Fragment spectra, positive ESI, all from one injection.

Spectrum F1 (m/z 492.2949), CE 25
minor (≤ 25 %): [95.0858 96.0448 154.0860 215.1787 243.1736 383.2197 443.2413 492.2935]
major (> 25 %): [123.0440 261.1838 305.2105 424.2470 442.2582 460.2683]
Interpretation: Ion formula C27H42NO7+; adduct and structure open.
Annotated peaks: 492.2935 = precursor | 460.2683 = C26H38NO6+ loss of CH4O | 443.2413 = C26H35O6+ loss of CH7NO | 442.2582 = C26H36NO5+ loss of CH6O2 | 424.2470 = C26H34NO4+ loss of CH8O3 | 305.2105 = C19H29O3+ loss of C8H13NO4 | 261.1838 = C17H25O2+ | 243.1736 = C17H23O+ | 215.1787 = C16H23+ | 154.0860 = C8H12NO2+ | 123.0440 = C7H7O2+ | 96.0448 = C5H6NO+ | 95.0858 = C7H11+
Structure candidates for C27H41NO7 [M+H]+, most likely first: COC1C=CCCC=CC(=O)OC(C(C)C(=O)CCCC2CC(=O)NC(=O)C2)C(C)CC(C)C1O (12%) | other (88%)

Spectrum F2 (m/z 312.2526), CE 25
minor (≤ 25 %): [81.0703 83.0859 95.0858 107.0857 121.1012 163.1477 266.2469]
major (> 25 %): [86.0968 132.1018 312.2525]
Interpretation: Ion formula C18H34NO3+; adduct and structure open. Class: Carboxylic acids and derivatives.
Annotated peaks: 312.2525 = precursor | 266.2469 = C17H32NO+ loss of CH2O2 | 163.1477 = C12H19+ loss of C6H15NO3 | 132.1018 = C6H14NO2+ loss of C12H20O | 121.1012 = C9H13+ loss of C9H21NO3 | 86.0968 = C5H12N+ | 83.0859 = C6H11+ | 81.0703 = C6H9+

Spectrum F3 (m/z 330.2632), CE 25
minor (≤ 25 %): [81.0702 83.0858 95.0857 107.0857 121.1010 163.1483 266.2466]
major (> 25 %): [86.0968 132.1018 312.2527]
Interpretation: Ion C18H36NO4+, likely [M+H]+ of C18H35NO4; structure open.
Annotated peaks: 312.2527 = C18H34NO3+ loss of H2O | 163.1483 = C12H19+ loss of C6H17NO4 | 132.1018 = C6H14NO2+ loss of C12H22O2 | 121.1010 = C9H13+ | 86.0968 = C5H12N+

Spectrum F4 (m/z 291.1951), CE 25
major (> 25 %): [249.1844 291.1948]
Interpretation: Ion formula C18H27O3+; adduct and structure open.
Annotated peaks: 291.1948 = precursor | 249.1844 = C16H25O2+ loss of C2H2O

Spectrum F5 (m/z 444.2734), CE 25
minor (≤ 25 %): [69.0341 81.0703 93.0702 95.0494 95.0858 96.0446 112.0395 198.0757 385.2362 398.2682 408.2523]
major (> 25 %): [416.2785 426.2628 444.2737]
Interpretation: Ion formula C26H38NO5+; adduct and structure open.
Annotated peaks: 444.2737 = precursor | 426.2628 = C26H36NO4+ loss of H2O | 416.2785 = C25H38NO4+ loss of CO | 408.2523 = C26H34NO3+ loss of 2 H2O | 398.2682 = C25H36NO3+ loss of CH2O2 | 385.2362 = C24H33O4+ loss of C2H5NO | 198.0757 = C9H12NO4+ | 112.0395 = C5H6NO2+ | 96.0446 = C5H6NO+ | 95.0858 = C7H11+ | 95.0494 = C6H7O+ | 93.0702 = C7H9+ | 81.0703 = C6H9+ | 69.0341 = C4H5O+

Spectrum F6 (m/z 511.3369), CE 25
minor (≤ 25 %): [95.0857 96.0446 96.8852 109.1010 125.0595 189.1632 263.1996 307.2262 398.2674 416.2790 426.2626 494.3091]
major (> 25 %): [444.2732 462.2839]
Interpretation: Ion formula probably C27H47N2O7+.
Annotated peaks: 462.2839 = C26H40NO6+ loss of CH7NO | 444.2732 = C26H38NO5+ loss of CH9NO2 | 426.2626 = C26H36NO4+ loss of CH11NO3 | 416.2790 = C25H38NO4+ loss of C2H9NO3 | 307.2262 = C19H31O3+ | 263.1996 = C17H27O2+ | 189.1632 = C14H21+ | 125.0595 = C7H9O2+ | 109.1010 = C8H13+ | 96.0446 = C5H6NO+ | 95.0857 = C7H11+

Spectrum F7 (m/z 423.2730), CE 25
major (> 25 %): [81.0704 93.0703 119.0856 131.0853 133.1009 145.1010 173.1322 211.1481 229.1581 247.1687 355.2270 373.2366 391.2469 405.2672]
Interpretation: Ion formula C24H39O6+; adduct and structure open.
Annotated peaks: 391.2469 = C23H35O5+ loss of CH4O | 373.2366 = C23H33O4+ loss of CH6O2 | 355.2270 = C23H31O3+ loss of CH8O3 | 247.1687 = C16H23O2+ loss of C8H16O4 | 229.1581 = C16H21O+ loss of C8H18O5 | 211.1481 = C16H19+ | 173.1322 = C13H17+ | 145.1010 = C11H13+ | 133.1009 = C10H13+ | 131.0853 = C10H11+ | 119.0856 = C9H11+ | 93.0703 = C7H9+ | 81.0704 = C6H9+

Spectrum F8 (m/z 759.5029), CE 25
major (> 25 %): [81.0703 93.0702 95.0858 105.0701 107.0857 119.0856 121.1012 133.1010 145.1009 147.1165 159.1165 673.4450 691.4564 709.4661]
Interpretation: Ion formula probably C44H71O10+.
Annotated peaks: 709.4661 = C43H65O8+ loss of CH6O2 | 691.4564 = C43H63O7+ loss of CH8O3 | 673.4450 = C43H61O6+ loss of CH10O4 | 159.1165 = C12H15+ | 147.1165 = C11H15+ | 145.1009 = C11H13+ | 133.1010 = C10H13+ | 121.1012 = C9H13+ | 119.0856 = C9H11+ | 107.0857 = C8H11+ | 105.0701 = C8H9+ | 95.0858 = C7H11+ | 93.0702 = C7H9+ | 81.0703 = C6H9+

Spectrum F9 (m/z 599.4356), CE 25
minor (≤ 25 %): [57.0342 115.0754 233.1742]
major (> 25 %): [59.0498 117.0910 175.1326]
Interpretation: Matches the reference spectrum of PPG (10). Formula C30H62O11, ion [M+H]+, structure CC(O)COC(C)COC(C)COC(C)COC(C)COC(C)COC(C)COC(C)COC(C)COC(C)CO.
Annotated peaks: 233.1742 = C12H25O4+ | 175.1326 = C9H19O3+ | 117.0910 = C6H13O2+ | 115.0754 = C6H11O2+ | 59.0498 = C3H7O+ | 57.0342 = C3H5O+

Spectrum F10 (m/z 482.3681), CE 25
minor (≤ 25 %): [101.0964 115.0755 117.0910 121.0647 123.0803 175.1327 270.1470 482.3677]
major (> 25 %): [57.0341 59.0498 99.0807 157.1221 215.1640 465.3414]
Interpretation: Ion C24H52NO8+, likely [M+NH4]+ of C24H48O8; structure open.
Annotated peaks: 482.3677 = precursor | 465.3414 = C24H49O8+ loss of NH3 | 215.1640 = C12H23O3+ | 175.1327 = C9H19O3+ | 157.1221 = C9H17O2+ | 123.0803 = C8H11O+ | 121.0647 = C8H9O+ | 117.0910 = C6H13O2+ | 115.0755 = C6H11O2+ | 101.0964 = C6H13O+ | 99.0807 = C6H11O+ | 59.0498 = C3H7O+ | 57.0341 = C3H5O+
Structure candidates for C24H48O8 [M+NH4]+, most likely first: C=CCOCC(C)OCC(C)OCC(C)OCC(C)OCC(C)OCC(C)OCC(C)O (in silico) (17%) | C=CCOC(C)COC(C)COC(C)COC(C)COC(C)COC(C)COC(C)CO (in silico) (3%) | other (80%)

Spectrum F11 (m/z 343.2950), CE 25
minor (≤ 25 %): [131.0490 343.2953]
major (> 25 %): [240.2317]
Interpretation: Ion formula C19H39N2O3+; adduct and structure open. Class: Carboxylic acids and derivatives.
Annotated peaks: 343.2953 = precursor | 240.2317 = C15H30NO+ loss of C4H9NO2 | 131.0490 = C9H7O+

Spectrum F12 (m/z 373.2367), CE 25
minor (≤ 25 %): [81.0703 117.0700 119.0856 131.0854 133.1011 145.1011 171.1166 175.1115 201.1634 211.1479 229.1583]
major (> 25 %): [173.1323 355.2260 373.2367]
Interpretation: Ion formula C23H33O4+; adduct and structure open.
Annotated peaks: 373.2367 = precursor | 355.2260 = C23H31O3+ loss of H2O | 229.1583 = C16H21O+ loss of C7H12O3 | 211.1479 = C16H19+ loss of C7H14O4 | 201.1634 = C15H21+ loss of C8H12O4 | 175.1115 = C12H15O+ loss of C11H18O3 | 173.1323 = C13H17+ | 171.1166 = C13H15+ | 145.1011 = C11H13+ | 133.1011 = C10H13+ | 131.0854 = C10H11+ | 119.0856 = C9H11+ | 117.0700 = C9H9+ | 81.0703 = C6H9+
